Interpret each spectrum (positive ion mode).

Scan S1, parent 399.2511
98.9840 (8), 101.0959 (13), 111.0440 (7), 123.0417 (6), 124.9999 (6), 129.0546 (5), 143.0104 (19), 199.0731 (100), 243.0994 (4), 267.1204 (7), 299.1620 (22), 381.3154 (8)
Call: Tentative: Tri(butoxyethyl)phosphate (C18H39O7P, [M+H]+), C(C)CCOCCOP(=O)(OCCOCCCC)OCCOCCCC, or a close isomer. Compound class: Organic acids and derivatives / Organic phosphoric acids and derivatives. Retention 818 s.
Peak assignments: 98.9840 H4O4P+; 101.0959 C6H13O+; 124.9999 C2H6O4P+; 143.0104 C2H8O5P+; 199.0731 C6H16O5P+; 243.0994 C8H20O6P+; 299.1620 C12H28O6P+

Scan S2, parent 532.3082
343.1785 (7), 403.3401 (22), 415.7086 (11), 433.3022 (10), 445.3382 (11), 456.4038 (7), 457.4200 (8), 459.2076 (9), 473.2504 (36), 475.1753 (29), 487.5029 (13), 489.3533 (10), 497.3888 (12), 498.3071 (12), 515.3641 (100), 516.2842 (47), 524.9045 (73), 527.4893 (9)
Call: Unassigned. Retention 820 s.

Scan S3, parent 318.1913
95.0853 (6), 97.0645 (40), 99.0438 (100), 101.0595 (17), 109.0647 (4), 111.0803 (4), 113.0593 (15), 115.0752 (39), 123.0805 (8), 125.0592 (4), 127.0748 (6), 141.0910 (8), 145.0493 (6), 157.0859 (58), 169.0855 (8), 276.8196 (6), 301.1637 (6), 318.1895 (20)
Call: Ion formula C15H28NO6+; adduct and structure open. (p = 0.99). Retention 825 s.
Peak assignments: 95.0853 C7H11+; 97.0645 C6H9O+; 99.0438 C5H7O2+; 101.0595 C5H9O2+; 109.0647 C7H9O+; 111.0803 C7H11O+; 113.0593 C6H9O2+; 115.0752 C6H11O2+; 123.0805 C8H11O+; 125.0592 C7H9O2+; 127.0748 C7H11O2+; 141.0910 C8H13O2+; 145.0493 C6H9O4+; 157.0859 C8H13O3+; 169.0855 C9H13O3+; 301.1637 C15H25O6+; 318.1895 C15H28NO6+ precursor

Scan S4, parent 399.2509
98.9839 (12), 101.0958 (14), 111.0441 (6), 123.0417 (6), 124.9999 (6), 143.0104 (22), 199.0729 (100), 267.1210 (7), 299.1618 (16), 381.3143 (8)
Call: Tentative: Tri(butoxyethyl)phosphate (C18H39O7P, [M+H]+), CCCCOCCOP(=O)(OCCOCCCC)OCCOCCCC, or a close isomer. Belongs to Organic phosphoric acids and derivatives. Retention 831 s.
Peak assignments: 124.9999 C2H6O4P+; 143.0104 C2H8O5P+; 199.0729 C6H16O5P+; 299.1618 C12H28O6P+

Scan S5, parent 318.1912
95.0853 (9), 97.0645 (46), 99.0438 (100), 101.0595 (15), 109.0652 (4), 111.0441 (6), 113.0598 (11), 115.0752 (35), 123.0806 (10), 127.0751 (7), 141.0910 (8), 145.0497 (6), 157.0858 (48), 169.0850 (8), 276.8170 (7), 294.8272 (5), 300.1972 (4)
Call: Likely formula C15H24O6 ([M+NH4]+, ion C15H28NO6+). (p = 0.93). Retention 838 s.
Peak assignments: 95.0853 C7H11+; 97.0645 C6H9O+; 99.0438 C5H7O2+; 101.0595 C5H9O2+; 109.0652 C7H9O+; 111.0441 C6H7O2+; 113.0598 C6H9O2+; 115.0752 C6H11O2+; 123.0806 C8H11O+; 127.0751 C7H11O2+; 141.0910 C8H13O2+; 145.0497 C6H9O4+; 157.0858 C8H13O3+; 169.0850 C9H13O3+

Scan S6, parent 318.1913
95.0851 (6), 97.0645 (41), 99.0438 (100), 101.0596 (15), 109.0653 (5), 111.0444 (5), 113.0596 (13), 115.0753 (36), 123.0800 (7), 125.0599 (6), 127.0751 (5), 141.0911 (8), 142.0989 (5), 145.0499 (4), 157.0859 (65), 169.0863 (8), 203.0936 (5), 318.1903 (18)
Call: Ion formula C15H28NO6+; adduct and structure open. (p = 0.99). Retention 851 s.
Peak assignments: 95.0851 C7H11+; 97.0645 C6H9O+; 99.0438 C5H7O2+; 101.0596 C5H9O2+; 109.0653 C7H9O+; 111.0444 C6H7O2+; 113.0596 C6H9O2+; 115.0753 C6H11O2+; 123.0800 C8H11O+; 125.0599 C7H9O2+; 127.0751 C7H11O2+; 141.0911 C8H13O2+; 145.0499 C6H9O4+; 157.0859 C8H13O3+; 169.0863 C9H13O3+; 318.1903 C15H28NO6+ precursor

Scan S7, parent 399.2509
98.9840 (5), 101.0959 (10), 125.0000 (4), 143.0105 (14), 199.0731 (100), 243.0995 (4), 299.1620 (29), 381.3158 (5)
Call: Tentative: Tri(butoxyethyl)phosphate (C18H39O7P, [M+H]+), CCCCOCCOP(=O)(OCCOCCCC)OCCOCCCC, or a close isomer. Belongs to Organic phosphoric acids and derivatives. Retention 860 s.
Peak assignments: 98.9840 H4O4P+; 101.0959 C6H13O+; 125.0000 C2H6O4P+; 143.0105 C2H8O5P+; 199.0731 C6H16O5P+; 243.0995 C8H20O6P+; 299.1620 C12H28O6P+

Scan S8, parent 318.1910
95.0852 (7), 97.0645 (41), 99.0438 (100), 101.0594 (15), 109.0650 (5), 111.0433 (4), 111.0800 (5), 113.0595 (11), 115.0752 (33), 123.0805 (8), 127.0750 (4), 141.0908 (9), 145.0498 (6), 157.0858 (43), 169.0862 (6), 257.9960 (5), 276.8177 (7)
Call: Likely formula C15H24O6 ([M+NH4]+, ion C15H28NO6+). (p = 0.93). Retention 863 s.
Peak assignments: 95.0852 C7H11+; 97.0645 C6H9O+; 99.0438 C5H7O2+; 101.0594 C5H9O2+; 109.0650 C7H9O+; 111.0433 C6H7O2+; 111.0800 C7H11O+; 113.0595 C6H9O2+; 115.0752 C6H11O2+; 123.0805 C8H11O+; 127.0750 C7H11O2+; 141.0908 C8H13O2+; 145.0498 C6H9O4+; 157.0858 C8H13O3+; 169.0862 C9H13O3+

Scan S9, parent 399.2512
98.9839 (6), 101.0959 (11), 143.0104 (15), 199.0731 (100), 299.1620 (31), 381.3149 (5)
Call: C18H39O7P, [M+H]+: Tri(butoxyethyl)phosphate or an isomer (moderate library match). C(C)CCOCCOP(=O)(OCCOCCCC)OCCOCCCC. Compound class: Organic acids and derivatives / Organic phosphoric acids and derivatives. Retention 874 s.
Peak assignments: 98.9839 H4O4P+; 101.0959 C6H13O+; 143.0104 C2H8O5P+; 199.0731 C6H16O5P+; 299.1620 C12H28O6P+

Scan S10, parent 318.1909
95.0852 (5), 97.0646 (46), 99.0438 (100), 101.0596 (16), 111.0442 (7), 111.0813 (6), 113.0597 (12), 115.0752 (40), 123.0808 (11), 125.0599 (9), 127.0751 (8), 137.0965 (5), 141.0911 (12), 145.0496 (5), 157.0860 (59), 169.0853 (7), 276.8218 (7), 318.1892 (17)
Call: Ion formula C15H28NO6+; adduct and structure open. (p = 0.99). Retention 889 s.
Peak assignments: 95.0852 C7H11+; 97.0646 C6H9O+; 99.0438 C5H7O2+; 101.0596 C5H9O2+; 111.0442 C6H7O2+; 111.0813 C7H11O+; 113.0597 C6H9O2+; 115.0752 C6H11O2+; 123.0808 C8H11O+; 125.0599 C7H9O2+; 127.0751 C7H11O2+; 137.0965 C9H13O+; 141.0911 C8H13O2+; 145.0496 C6H9O4+; 157.0860 C8H13O3+; 169.0853 C9H13O3+; 318.1892 C15H28NO6+ precursor

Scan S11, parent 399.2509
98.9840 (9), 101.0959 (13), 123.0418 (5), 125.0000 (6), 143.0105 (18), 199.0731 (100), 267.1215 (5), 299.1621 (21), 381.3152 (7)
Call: C18H39O7P, [M+H]+: Tri(butoxyethyl)phosphate or an isomer (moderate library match). CCCCOCCOP(=O)(OCCOCCCC)OCCOCCCC. Compound class: Organic acids and derivatives / Organic phosphoric acids and derivatives. Retention 892 s.
Peak assignments: 98.9840 H4O4P+; 101.0959 C6H13O+; 125.0000 C2H6O4P+; 143.0105 C2H8O5P+; 199.0731 C6H16O5P+; 299.1621 C12H28O6P+

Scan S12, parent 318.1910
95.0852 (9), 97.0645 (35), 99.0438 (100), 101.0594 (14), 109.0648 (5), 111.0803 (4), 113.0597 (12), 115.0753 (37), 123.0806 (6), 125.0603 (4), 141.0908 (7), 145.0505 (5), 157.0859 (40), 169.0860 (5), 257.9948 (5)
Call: Likely formula C15H24O6 ([M+NH4]+, ion C15H28NO6+). (p = 0.93). Retention 914 s.
Peak assignments: 95.0852 C7H11+; 97.0645 C6H9O+; 99.0438 C5H7O2+; 101.0594 C5H9O2+; 109.0648 C7H9O+; 111.0803 C7H11O+; 113.0597 C6H9O2+; 115.0753 C6H11O2+; 123.0806 C8H11O+; 125.0603 C7H9O2+; 141.0908 C8H13O2+; 157.0859 C8H13O3+; 169.0860 C9H13O3+

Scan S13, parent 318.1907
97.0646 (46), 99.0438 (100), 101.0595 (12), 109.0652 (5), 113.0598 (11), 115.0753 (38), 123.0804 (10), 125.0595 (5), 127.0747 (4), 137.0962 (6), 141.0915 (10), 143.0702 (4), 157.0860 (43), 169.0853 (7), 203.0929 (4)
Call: Likely formula C15H24O6 ([M+NH4]+, ion C15H28NO6+). (p = 0.93). Retention 927 s.
Peak assignments: 97.0646 C6H9O+; 99.0438 C5H7O2+; 101.0595 C5H9O2+; 109.0652 C7H9O+; 113.0598 C6H9O2+; 115.0753 C6H11O2+; 123.0804 C8H11O+; 125.0595 C7H9O2+; 127.0747 C7H11O2+; 137.0962 C9H13O+; 141.0915 C8H13O2+; 143.0702 C7H11O3+; 157.0860 C8H13O3+; 169.0853 C9H13O3+

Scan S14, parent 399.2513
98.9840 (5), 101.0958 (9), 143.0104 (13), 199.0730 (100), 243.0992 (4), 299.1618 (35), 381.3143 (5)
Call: Level 3: C18H39O7P | [M+H]+ | Tri(butoxyethyl)phosphate or isomer | CCCCOCCOP(=O)(OCCOCCCC)OCCOCCCC. (Organic acids and derivatives / Organic phosphoric acids and derivatives). Retention 931 s.
Peak assignments: 98.9840 H4O4P+; 101.0958 C6H13O+; 143.0104 C2H8O5P+; 199.0730 C6H16O5P+; 243.0992 C8H20O6P+; 299.1618 C12H28O6P+

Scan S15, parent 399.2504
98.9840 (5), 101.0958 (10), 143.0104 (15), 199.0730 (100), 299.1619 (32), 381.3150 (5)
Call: [M+H]+ of C18H39O7P. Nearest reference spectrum Tri(butoxyethyl)phosphate, CCCCOCCOP(=O)(OCCOCCCC)OCCOCCCC; the fit is partial, so an isomer is as likely. Compound class: Organic acids and derivatives / Organic phosphoric acids and derivatives. Retention 944 s.
Peak assignments: 98.9840 H4O4P+; 101.0958 C6H13O+; 143.0104 C2H8O5P+; 199.0730 C6H16O5P+; 299.1619 C12H28O6P+

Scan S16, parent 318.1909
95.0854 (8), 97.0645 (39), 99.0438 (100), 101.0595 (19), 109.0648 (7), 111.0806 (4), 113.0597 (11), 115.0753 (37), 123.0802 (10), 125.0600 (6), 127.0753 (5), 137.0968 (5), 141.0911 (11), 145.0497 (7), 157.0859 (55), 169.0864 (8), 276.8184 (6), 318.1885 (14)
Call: Ion formula C15H28NO6+; adduct and structure open. (p = 0.98). Retention 962 s.
Peak assignments: 95.0854 C7H11+; 97.0645 C6H9O+; 99.0438 C5H7O2+; 101.0595 C5H9O2+; 109.0648 C7H9O+; 111.0806 C7H11O+; 113.0597 C6H9O2+; 115.0753 C6H11O2+; 123.0802 C8H11O+; 125.0600 C7H9O2+; 127.0753 C7H11O2+; 137.0968 C9H13O+; 141.0911 C8H13O2+; 145.0497 C6H9O4+; 157.0859 C8H13O3+; 169.0864 C9H13O3+; 318.1885 C15H28NO6+ precursor

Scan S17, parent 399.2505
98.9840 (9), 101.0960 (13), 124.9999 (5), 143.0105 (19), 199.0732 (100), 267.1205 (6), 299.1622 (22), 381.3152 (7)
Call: Tentative: Tri(butoxyethyl)phosphate (C18H39O7P, [M+H]+), CCCCOCCOP(=O)(OCCOCCCC)OCCOCCCC, or a close isomer. Class: Organic acids and derivatives > Organic phosphoric acids and derivatives. Retention 963 s.
Peak assignments: 98.9840 H4O4P+; 101.0960 C6H13O+; 124.9999 C2H6O4P+; 143.0105 C2H8O5P+; 199.0732 C6H16O5P+; 299.1622 C12H28O6P+

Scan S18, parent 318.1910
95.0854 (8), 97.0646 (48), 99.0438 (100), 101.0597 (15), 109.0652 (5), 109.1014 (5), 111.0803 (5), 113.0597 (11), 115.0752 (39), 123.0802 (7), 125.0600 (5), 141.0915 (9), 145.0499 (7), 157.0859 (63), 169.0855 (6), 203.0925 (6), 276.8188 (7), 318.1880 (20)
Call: Ion formula C15H28NO6+; adduct and structure open. (p = 0.99). Retention 974 s.
Peak assignments: 95.0854 C7H11+; 97.0646 C6H9O+; 99.0438 C5H7O2+; 101.0597 C5H9O2+; 109.0652 C7H9O+; 109.1014 C8H13+; 111.0803 C7H11O+; 113.0597 C6H9O2+; 115.0752 C6H11O2+; 123.0802 C8H11O+; 125.0600 C7H9O2+; 141.0915 C8H13O2+; 145.0499 C6H9O4+; 157.0859 C8H13O3+; 169.0855 C9H13O3+; 318.1880 C15H28NO6+ precursor

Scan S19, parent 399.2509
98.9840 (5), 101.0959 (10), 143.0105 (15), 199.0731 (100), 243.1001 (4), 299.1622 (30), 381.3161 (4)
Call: Formula C18H39O7P, ion [M+H]+. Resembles Tri(butoxyethyl)phosphate (CCCCOCCOP(=O)(OCCOCCCC)OCCOCCCC) but not peak for peak; possibly an isomer. Class: Organic phosphoric acids and derivatives. Retention 975 s.
Peak assignments: 98.9840 H4O4P+; 101.0959 C6H13O+; 143.0105 C2H8O5P+; 199.0731 C6H16O5P+; 243.1001 C8H20O6P+; 299.1622 C12H28O6P+

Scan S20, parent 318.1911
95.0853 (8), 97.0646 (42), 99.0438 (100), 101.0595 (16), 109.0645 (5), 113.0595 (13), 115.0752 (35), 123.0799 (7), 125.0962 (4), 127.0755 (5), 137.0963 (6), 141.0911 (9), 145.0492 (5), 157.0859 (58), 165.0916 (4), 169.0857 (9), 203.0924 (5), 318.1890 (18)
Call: Likely formula C15H24O6 ([M+NH4]+, ion C15H28NO6+). (p = 0.93). Retention 985 s.
Peak assignments: 95.0853 C7H11+; 97.0646 C6H9O+; 99.0438 C5H7O2+; 101.0595 C5H9O2+; 109.0645 C7H9O+; 113.0595 C6H9O2+; 115.0752 C6H11O2+; 123.0799 C8H11O+; 125.0962 C8H13O+; 127.0755 C7H11O2+; 137.0963 C9H13O+; 141.0911 C8H13O2+; 145.0492 C6H9O4+; 157.0859 C8H13O3+; 165.0916 C10H13O2+; 169.0857 C9H13O3+; 318.1890 C15H28NO6+ precursor

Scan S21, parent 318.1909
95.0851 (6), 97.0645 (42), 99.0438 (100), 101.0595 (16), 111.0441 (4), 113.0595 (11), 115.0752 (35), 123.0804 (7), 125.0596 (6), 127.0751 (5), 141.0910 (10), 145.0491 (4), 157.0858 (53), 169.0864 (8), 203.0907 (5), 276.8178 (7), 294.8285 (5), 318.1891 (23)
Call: Ion formula C15H28NO6+; adduct and structure open. (p = 0.99). Retention 998 s.
Peak assignments: 95.0851 C7H11+; 97.0645 C6H9O+; 99.0438 C5H7O2+; 101.0595 C5H9O2+; 111.0441 C6H7O2+; 113.0595 C6H9O2+; 115.0752 C6H11O2+; 123.0804 C8H11O+; 125.0596 C7H9O2+; 127.0751 C7H11O2+; 141.0910 C8H13O2+; 145.0491 C6H9O4+; 157.0858 C8H13O3+; 169.0864 C9H13O3+; 203.0907 C9H15O5+; 318.1891 C15H28NO6+ precursor

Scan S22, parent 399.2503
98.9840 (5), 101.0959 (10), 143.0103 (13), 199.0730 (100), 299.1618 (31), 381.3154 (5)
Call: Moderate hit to Tri(butoxyethyl)phosphate, O(CCCC)CCOP(=O)(OCCOCCCC)OCCOCCCC; C18H39O7P as [M+H]+. The formula is firmer than the structure. Class: Organic acids and derivatives > Organic phosphoric acids and derivatives. Retention 1006 s.
Peak assignments: 98.9840 H4O4P+; 101.0959 C6H13O+; 143.0103 C2H8O5P+; 199.0730 C6H16O5P+; 299.1618 C12H28O6P+

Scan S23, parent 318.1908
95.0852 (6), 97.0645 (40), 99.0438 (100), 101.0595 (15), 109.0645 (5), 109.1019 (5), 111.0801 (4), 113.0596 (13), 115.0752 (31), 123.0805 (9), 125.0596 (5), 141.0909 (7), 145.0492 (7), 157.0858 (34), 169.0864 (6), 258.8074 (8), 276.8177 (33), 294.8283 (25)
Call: Likely formula C15H24O6 ([M+NH4]+, ion C15H28NO6+). (p = 0.90). Retention 1022 s.
Peak assignments: 95.0852 C7H11+; 97.0645 C6H9O+; 99.0438 C5H7O2+; 101.0595 C5H9O2+; 109.0645 C7H9O+; 109.1019 C8H13+; 111.0801 C7H11O+; 113.0596 C6H9O2+; 115.0752 C6H11O2+; 123.0805 C8H11O+; 125.0596 C7H9O2+; 141.0909 C8H13O2+; 145.0492 C6H9O4+; 157.0858 C8H13O3+; 169.0864 C9H13O3+

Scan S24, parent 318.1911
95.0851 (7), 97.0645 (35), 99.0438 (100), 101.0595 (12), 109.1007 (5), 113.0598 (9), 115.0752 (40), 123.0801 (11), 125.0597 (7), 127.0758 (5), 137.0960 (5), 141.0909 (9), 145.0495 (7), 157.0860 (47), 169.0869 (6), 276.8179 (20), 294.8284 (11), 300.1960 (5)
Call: Likely formula C15H24O6 ([M+NH4]+, ion C15H28NO6+). (p = 0.91). Retention 1033 s.
Peak assignments: 95.0851 C7H11+; 97.0645 C6H9O+; 99.0438 C5H7O2+; 101.0595 C5H9O2+; 109.1007 C8H13+; 113.0598 C6H9O2+; 115.0752 C6H11O2+; 123.0801 C8H11O+; 125.0597 C7H9O2+; 127.0758 C7H11O2+; 137.0960 C9H13O+; 141.0909 C8H13O2+; 145.0495 C6H9O4+; 157.0860 C8H13O3+

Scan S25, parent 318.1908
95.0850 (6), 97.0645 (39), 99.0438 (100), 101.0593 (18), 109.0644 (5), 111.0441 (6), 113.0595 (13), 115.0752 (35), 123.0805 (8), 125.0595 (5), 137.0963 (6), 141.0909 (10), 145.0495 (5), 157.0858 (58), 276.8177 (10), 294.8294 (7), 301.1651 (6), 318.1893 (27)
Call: Likely formula C15H24O6 ([M+NH4]+, ion C15H28NO6+). (p = 0.92). Retention 1044 s.
Peak assignments: 95.0850 C7H11+; 97.0645 C6H9O+; 99.0438 C5H7O2+; 101.0593 C5H9O2+; 109.0644 C7H9O+; 111.0441 C6H7O2+; 113.0595 C6H9O2+; 115.0752 C6H11O2+; 123.0805 C8H11O+; 125.0595 C7H9O2+; 137.0963 C9H13O+; 141.0909 C8H13O2+; 145.0495 C6H9O4+; 157.0858 C8H13O3+; 301.1651 C15H25O6+; 318.1893 C15H28NO6+ precursor

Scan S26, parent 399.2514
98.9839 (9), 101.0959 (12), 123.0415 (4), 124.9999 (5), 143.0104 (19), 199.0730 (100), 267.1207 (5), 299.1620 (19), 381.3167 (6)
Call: [M+H]+ of C18H39O7P. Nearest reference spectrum Tri(butoxyethyl)phosphate, CCCCOCCOP(=O)(OCCOCCCC)OCCOCCCC; the fit is partial, so an isomer is as likely. (Organic acids and derivatives / Organic phosphoric acids and derivatives). Retention 1052 s.
Peak assignments: 98.9839 H4O4P+; 101.0959 C6H13O+; 124.9999 C2H6O4P+; 143.0104 C2H8O5P+; 199.0730 C6H16O5P+; 299.1620 C12H28O6P+

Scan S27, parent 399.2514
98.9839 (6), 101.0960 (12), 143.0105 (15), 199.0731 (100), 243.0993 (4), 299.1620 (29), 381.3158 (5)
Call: Level 3: C18H39O7P | [M+H]+ | Tri(butoxyethyl)phosphate or isomer | CCCCOCCOP(=O)(OCCOCCCC)OCCOCCCC. Class: Organic phosphoric acids and derivatives. Retention 1065 s.
Peak assignments: 98.9839 H4O4P+; 101.0960 C6H13O+; 143.0105 C2H8O5P+; 199.0731 C6H16O5P+; 243.0993 C8H20O6P+; 299.1620 C12H28O6P+

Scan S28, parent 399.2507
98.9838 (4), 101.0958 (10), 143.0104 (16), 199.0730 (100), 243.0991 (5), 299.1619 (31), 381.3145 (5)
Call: Formula C18H39O7P, ion [M+H]+. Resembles Tri(butoxyethyl)phosphate (CCCCOCCOP(=O)(OCCOCCCC)OCCOCCCC) but not peak for peak; possibly an isomer. (Organic acids and derivatives / Organic phosphoric acids and derivatives). Retention 1078 s.
Peak assignments: 98.9838 H4O4P+; 101.0958 C6H13O+; 143.0104 C2H8O5P+; 199.0730 C6H16O5P+; 243.0991 C8H20O6P+; 299.1619 C12H28O6P+

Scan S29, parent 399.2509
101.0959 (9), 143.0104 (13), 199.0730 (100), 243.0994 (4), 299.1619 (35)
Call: [M+H]+ of Tri(butoxyethyl)phosphate (C18H39O7P); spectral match. CCCCOCCOP(=O)(OCCOCCCC)OCCOCCCC. (Organic acids and derivatives > Organic phosphoric acids and derivatives). Retention 1108 s.
Peak assignments: 101.0959 C6H13O+ from *CCOCCCC; 143.0104 C2H8O5P+; 199.0730 C6H16O5P+; 243.0994 C8H20O6P+; 299.1619 C12H28O6P+ from *OP(=O)(OCCOCCCC)OCCOCCCC

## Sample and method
MS platform: LTQ Velos ETD
Run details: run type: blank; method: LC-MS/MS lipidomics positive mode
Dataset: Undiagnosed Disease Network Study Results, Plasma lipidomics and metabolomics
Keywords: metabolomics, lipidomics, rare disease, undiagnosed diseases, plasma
